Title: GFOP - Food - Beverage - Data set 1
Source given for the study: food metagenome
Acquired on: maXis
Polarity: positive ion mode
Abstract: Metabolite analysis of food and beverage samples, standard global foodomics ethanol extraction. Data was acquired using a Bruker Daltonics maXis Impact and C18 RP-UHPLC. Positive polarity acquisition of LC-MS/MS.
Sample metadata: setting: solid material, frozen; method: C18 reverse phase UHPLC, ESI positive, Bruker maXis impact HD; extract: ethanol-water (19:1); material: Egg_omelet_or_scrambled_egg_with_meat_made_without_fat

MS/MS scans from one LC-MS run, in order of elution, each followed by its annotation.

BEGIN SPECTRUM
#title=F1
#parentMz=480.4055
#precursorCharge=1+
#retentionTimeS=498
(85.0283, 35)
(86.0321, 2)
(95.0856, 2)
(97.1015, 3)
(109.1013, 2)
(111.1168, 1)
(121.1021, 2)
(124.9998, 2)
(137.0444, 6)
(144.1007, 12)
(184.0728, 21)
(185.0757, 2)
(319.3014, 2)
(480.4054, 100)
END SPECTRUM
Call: Fragments are those of a acylcarnitine. Mass fits CAR 22:2, C29H53NO4, as [M+H]+. The chain is known only by its carbons and double bonds.
Fragment ions: 85.0283 C4H5O2+ | 95.0856 C7H11+ | 97.1015 C7H13+ | 109.1013 C8H13+ | 111.1168 C8H15+ | 144.1007 C7H14NO2+ | 480.4054 precursor

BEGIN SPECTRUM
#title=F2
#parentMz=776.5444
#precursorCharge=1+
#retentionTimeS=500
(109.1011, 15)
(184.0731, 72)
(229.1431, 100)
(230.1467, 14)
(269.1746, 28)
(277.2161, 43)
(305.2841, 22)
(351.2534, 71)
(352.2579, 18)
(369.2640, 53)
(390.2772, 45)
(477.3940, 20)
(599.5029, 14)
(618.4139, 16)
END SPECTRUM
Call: C41H79NO10P+; most likely C41H78NO10P as [M+H]+. No structure assigned. Likely class: Glycerophospholipids.
Fragment ions: 109.1011 C8H13+ | 229.1431 C12H21O4+ | 269.1746 C15H25O4+ | 277.2161 C18H29O2+ | 305.2841 C21H37O+ | 351.2534 C21H35O4+ | 369.2640 C21H37O5+ | 477.3940 C30H53O4+ | 599.5029 C39H67O4+ (loss of C2H12NO6P) | 618.4139 C32H61NO8P+ (loss of C9H18O2)

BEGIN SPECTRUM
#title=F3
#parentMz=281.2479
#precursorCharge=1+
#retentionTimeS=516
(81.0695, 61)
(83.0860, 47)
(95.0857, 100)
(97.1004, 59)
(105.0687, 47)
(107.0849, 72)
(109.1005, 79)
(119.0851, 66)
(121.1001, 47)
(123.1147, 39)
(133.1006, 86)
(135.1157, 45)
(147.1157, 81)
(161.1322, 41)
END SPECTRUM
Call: The ion is C18H33O2+. Likely class: Fatty Acyls.
Fragment ions: 81.0695 C6H9+ | 83.0860 C6H11+ (loss of C12H22O2) | 95.0857 C7H11+ (loss of C11H22O2) | 97.1004 C7H13+ (loss of C11H20O2) | 105.0687 C8H9+ (loss of C10H24O2) | 107.0849 C8H11+ (loss of C10H22O2) | 109.1005 C8H13+ (loss of C10H20O2) | 119.0851 C9H11+ (loss of C9H22O2) | 121.1001 C9H13+ (loss of C9H20O2) | 133.1006 C10H13+ (loss of C8H20O2) | 135.1157 C10H15+ (loss of C8H18O2) | 147.1157 C11H15+ (loss of C7H18O2)

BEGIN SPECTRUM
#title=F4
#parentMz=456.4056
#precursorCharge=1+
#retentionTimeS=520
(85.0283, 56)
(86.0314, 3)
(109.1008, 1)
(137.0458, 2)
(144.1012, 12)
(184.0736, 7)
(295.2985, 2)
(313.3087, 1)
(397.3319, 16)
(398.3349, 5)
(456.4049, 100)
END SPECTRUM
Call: CAR 20:0, C27H53NO4, [M+H]+; acylcarnitine by its class-specific fragments. Branching and the place of the chain on the backbone are not determined.
Fragment ions: 85.0283 C4H5O2+ | 144.1012 C7H14NO2+ | 295.2985 C20H39O+ (loss of C7H15NO3) | 397.3319 C24H45O4+ (loss of C3H9N) | 456.4049 precursor

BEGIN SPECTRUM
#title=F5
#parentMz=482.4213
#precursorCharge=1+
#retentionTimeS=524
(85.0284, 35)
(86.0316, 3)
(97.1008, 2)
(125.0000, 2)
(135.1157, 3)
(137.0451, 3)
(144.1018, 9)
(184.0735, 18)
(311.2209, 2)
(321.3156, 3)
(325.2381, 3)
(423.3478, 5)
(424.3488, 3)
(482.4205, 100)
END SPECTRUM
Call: CAR 22:1, C29H55NO4, [M+H]+; acylcarnitine by its class-specific fragments.
Fragment ions: 85.0284 C4H5O2+ | 97.1008 C7H13+ | 135.1157 C10H15+ | 144.1018 C7H14NO2+ | 311.2209 C18H31O4+ (loss of C11H25N) | 321.3156 C22H41O+ (loss of C7H15NO3)

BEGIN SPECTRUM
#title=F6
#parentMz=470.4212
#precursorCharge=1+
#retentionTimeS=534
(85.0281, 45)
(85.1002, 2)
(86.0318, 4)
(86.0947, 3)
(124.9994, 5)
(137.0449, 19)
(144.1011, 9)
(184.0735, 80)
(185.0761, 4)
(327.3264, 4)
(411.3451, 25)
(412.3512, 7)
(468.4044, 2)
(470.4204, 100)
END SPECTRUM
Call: Level 3: CAR 21:0 | C28H55NO4 | [M+H]+.
Fragment ions: 85.0281 C4H5O2+ | 144.1011 C7H14NO2+ | 327.3264 C21H43O2+ (loss of C7H13NO2) | 411.3451 C25H47O4+ (loss of C3H9N) | 470.4204 precursor

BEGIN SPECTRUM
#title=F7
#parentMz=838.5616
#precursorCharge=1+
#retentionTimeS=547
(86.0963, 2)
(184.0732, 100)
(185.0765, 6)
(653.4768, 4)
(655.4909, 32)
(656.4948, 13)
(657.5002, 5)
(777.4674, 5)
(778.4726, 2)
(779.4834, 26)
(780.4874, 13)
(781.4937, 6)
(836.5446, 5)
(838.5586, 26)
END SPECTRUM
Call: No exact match. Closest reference: PC 36:5 ([M+H]+ 780.5538), shifted by +58.0055 (+C2H2O2). So [M+H]+ of C46H80NO10P. The formula is firmer than the structure.
Fragment ions: 653.4768 C41H65O6+ (loss of C5H16NO4P) | 838.5586 precursor

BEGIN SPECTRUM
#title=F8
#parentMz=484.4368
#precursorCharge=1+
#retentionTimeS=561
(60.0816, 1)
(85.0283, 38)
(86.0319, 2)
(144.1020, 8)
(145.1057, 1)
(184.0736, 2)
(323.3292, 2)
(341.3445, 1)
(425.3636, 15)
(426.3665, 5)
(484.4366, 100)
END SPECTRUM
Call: Level 3: CAR 22:0 | C29H57NO4 | [M+H]+. The spectrum gives chain length, not branching or attachment site.
Fragment ions: 85.0283 C4H5O2+ | 144.1020 C7H14NO2+ | 323.3292 C22H43O+ (loss of C7H15NO3) | 484.4366 precursor

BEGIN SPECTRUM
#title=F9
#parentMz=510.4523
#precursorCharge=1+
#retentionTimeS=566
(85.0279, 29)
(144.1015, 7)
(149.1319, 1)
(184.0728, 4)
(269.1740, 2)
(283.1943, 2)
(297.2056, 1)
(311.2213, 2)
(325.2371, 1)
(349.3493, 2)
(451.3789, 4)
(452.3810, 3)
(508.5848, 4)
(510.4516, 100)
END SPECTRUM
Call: CAR 24:1, C31H59NO4, [M+H]+; acylcarnitine by its class-specific fragments.
Fragment ions: 85.0279 C4H5O2+ | 144.1015 C7H14NO2+ | 149.1319 C11H17+ | 269.1740 C15H25O4+ | 297.2056 C17H29O4+ | 311.2213 C18H31O4+ (loss of C13H29N) | 325.2371 C19H33O4+ (loss of C12H27N) | 451.3789 C28H51O4+ (loss of C3H9N) | 510.4516 precursor

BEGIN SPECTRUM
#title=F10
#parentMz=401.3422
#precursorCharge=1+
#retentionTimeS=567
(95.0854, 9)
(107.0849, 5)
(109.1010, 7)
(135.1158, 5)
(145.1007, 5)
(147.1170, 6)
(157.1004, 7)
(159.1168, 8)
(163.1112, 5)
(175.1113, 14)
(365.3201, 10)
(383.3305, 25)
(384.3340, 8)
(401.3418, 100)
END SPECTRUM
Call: C27H45O2+; most likely C27H44O2 as [M+H]+. No structure assigned. Likely class: Steroids and steroid derivatives.
Fragment ions: 95.0854 C7H11+ | 107.0849 C8H11+ | 109.1010 C8H13+ | 135.1158 C10H15+ | 145.1007 C11H13+ | 147.1170 C11H15+ | 157.1004 C12H13+ | 159.1168 C12H15+ | 163.1112 C11H15O+ | 175.1113 C12H15O+ | 365.3201 C27H41+ (loss of 2 H2O) | 383.3305 C27H43O+ (loss of H2O) | 401.3418 precursor
Candidates for C27H44O2 [M+H]+, with the chance of each: CC(C)CCCC(C)C1CCC2C3CC(O)C4=CC(=O)CCC4(C)C3CCC12C (0.15) | CC(C)CCCC(C)C1CCC2C3CCC45OC4C(=O)CCC5(C)C3CCC12C (0.08) | CC(C)CCCC(C)C1CCC2C3C(O)CC4=CCC(=O)CC4(C)C3CCC12C (0.07) | other (0.70)

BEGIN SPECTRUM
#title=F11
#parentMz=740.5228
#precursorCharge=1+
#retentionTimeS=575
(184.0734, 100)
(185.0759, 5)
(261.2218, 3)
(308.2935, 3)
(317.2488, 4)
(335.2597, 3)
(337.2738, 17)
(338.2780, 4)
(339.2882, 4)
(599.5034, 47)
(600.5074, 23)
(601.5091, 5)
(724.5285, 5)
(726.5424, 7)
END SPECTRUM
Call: The ion is C41H75NO8P+. Likely class: Glycerophospholipids.
Fragment ions: 337.2738 C21H37O3+ | 599.5034 C39H67O4+ (loss of C2H8NO4P)

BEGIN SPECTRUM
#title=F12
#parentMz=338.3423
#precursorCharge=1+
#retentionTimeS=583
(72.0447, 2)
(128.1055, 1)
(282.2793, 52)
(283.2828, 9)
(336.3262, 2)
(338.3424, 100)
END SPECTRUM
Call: C22H44NO+; most likely C22H43NO as [M+H]+. No structure assigned.
Fragment ions: 282.2793 C18H36NO+ (loss of C4H8) | 338.3424 precursor
